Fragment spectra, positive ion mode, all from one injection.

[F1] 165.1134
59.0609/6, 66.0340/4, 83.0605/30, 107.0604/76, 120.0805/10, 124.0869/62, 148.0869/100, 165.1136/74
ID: The ion is C8H13N4+. Confidence 1.00. tR 497 s.
Fragment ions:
59.0609: C2H7N2+ (loss of C6H6N2)
66.0340: C4H4N+ (loss of C4H9N3)
83.0605: C4H7N2+ (loss of C4H6N2)
107.0604: C6H7N2+ (loss of C2H6N2)
124.0869: C6H10N3+ (loss of C2H3N)
148.0869: C8H10N3+ (loss of NH3)
165.1136: C8H13N4+ precursor

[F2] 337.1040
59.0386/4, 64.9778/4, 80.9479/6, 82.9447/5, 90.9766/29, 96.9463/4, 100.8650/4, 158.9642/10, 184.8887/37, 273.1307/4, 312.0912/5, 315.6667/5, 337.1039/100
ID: Unknown. tR 498 s.

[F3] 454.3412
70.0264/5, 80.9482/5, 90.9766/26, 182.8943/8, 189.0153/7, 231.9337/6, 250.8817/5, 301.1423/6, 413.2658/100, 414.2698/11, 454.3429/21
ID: Not annotated. tR 502 s.

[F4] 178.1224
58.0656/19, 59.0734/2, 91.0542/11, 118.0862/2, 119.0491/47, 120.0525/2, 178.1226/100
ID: The ion is C11H16NO+. Class: Benzene and substituted derivatives. Confidence 1.00. tR 506 s.
Fragment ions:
58.0656: C3H8N+ (loss of C8H8O)
91.0542: C7H7+ (loss of C4H9NO)
119.0491: C8H7O+ (loss of C3H9N)
178.1226: C11H16NO+ precursor
Candidates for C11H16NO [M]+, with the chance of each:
(3-formylphenyl)methyl-trimethylazanium, C[N+](C)(C)Cc1cccc(C=O)c1 34%
(2-formylphenyl)methyl-trimethylazanium, C[N+](C)(C)Cc1ccccc1C=O 27%
trimethyl(phenacyl)azanium, C[N+](C)(C)CC(=O)c1ccccc1 16%
(4-formylphenyl)methyl-trimethylazanium, C[N+](C)(C)Cc1ccc(C=O)cc1 4%
something else 19%

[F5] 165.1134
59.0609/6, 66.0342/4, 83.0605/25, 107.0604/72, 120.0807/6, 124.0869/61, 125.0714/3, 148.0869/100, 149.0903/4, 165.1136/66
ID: The ion is C8H13N4+. Confidence 1.00. tR 512 s.
Fragment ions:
59.0609: C2H7N2+ (loss of C6H6N2)
83.0605: C4H7N2+ (loss of C4H6N2)
107.0604: C6H7N2+ (loss of C2H6N2)
124.0869: C6H10N3+ (loss of C2H3N)
148.0869: C8H10N3+ (loss of NH3)
165.1136: C8H13N4+ precursor

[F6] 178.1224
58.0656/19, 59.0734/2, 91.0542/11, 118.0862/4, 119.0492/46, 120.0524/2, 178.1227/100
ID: The ion is C11H16NO+. Class: Benzene and substituted derivatives. Confidence 1.00. tR 522 s.
Fragment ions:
58.0656: C3H8N+ (loss of C8H8O)
91.0542: C7H7+ (loss of C4H9NO)
119.0492: C8H7O+ (loss of C3H9N)
178.1227: C11H16NO+ precursor
Candidates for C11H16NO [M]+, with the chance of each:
(3-formylphenyl)methyl-trimethylazanium, C[N+](C)(C)Cc1cccc(C=O)c1 34%
(2-formylphenyl)methyl-trimethylazanium, C[N+](C)(C)Cc1ccccc1C=O 27%
trimethyl(phenacyl)azanium, C[N+](C)(C)CC(=O)c1ccccc1 16%
(4-formylphenyl)methyl-trimethylazanium, C[N+](C)(C)Cc1ccc(C=O)cc1 4%
something else 19%

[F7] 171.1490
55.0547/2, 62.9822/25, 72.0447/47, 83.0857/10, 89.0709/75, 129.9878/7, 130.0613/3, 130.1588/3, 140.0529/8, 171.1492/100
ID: Likely formula C9H18N2O ([M+H]+, ion C9H19N2O+). Confidence 0.94. tR 526 s.
Fragment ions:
72.0447: C3H6NO+ (loss of C6H13N)
83.0857: C6H11+ (loss of C3H8N2O)
89.0709: C3H9N2O+ (loss of C6H10)
171.1492: C9H19N2O+ precursor
Candidates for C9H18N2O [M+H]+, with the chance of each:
3-Cyclohexyl-1,1-dimethylurea, CN(C)C(=O)NC1CCCCC1 23%
something else 77%

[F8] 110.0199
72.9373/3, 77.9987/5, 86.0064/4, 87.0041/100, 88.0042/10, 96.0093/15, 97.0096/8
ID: Unassigned. tR 527 s.

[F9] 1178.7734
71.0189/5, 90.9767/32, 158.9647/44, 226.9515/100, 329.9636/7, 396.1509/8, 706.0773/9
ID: No confident match or formula. tR 534 s.

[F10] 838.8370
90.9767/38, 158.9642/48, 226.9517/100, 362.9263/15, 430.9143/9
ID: No confident match or formula. tR 536 s.

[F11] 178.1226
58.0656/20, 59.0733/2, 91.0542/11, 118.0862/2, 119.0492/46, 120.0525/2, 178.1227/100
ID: The ion is C11H16NO+. Class: Benzene and substituted derivatives. Confidence 1.00. tR 538 s.
Fragment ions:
58.0656: C3H8N+ (loss of C8H8O)
91.0542: C7H7+ (loss of C4H9NO)
119.0492: C8H7O+ (loss of C3H9N)
178.1227: C11H16NO+ precursor
Candidates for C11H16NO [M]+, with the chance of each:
(3-formylphenyl)methyl-trimethylazanium, C[N+](C)(C)Cc1cccc(C=O)c1 34%
(2-formylphenyl)methyl-trimethylazanium, C[N+](C)(C)Cc1ccccc1C=O 27%
trimethyl(phenacyl)azanium, C[N+](C)(C)CC(=O)c1ccccc1 16%
(4-formylphenyl)methyl-trimethylazanium, C[N+](C)(C)Cc1ccc(C=O)cc1 4%
something else 19%

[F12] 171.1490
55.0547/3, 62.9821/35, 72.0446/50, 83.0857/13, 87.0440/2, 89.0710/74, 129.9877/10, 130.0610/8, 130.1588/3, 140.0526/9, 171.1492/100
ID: Likely formula C9H18N2O ([M+H]+, ion C9H19N2O+). Confidence 0.95. tR 541 s.
Fragment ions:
72.0446: C3H6NO+ (loss of C6H13N)
83.0857: C6H11+ (loss of C3H8N2O)
89.0710: C3H9N2O+ (loss of C6H10)
171.1492: C9H19N2O+ precursor
Candidates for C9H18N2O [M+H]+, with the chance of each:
3-Cyclohexyl-1,1-dimethylurea, CN(C)C(=O)NC1CCCCC1 24%
something else 76%

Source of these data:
Sample origin: Homo sapiens
Acquired on: Q Exactive
Method: C18 RP UHPLC positive, Q Exactive
Material: stool
Treatment: stored dry (no buffer)
Dataset: Neurogerm Core buffer-stored samples.
MassIVE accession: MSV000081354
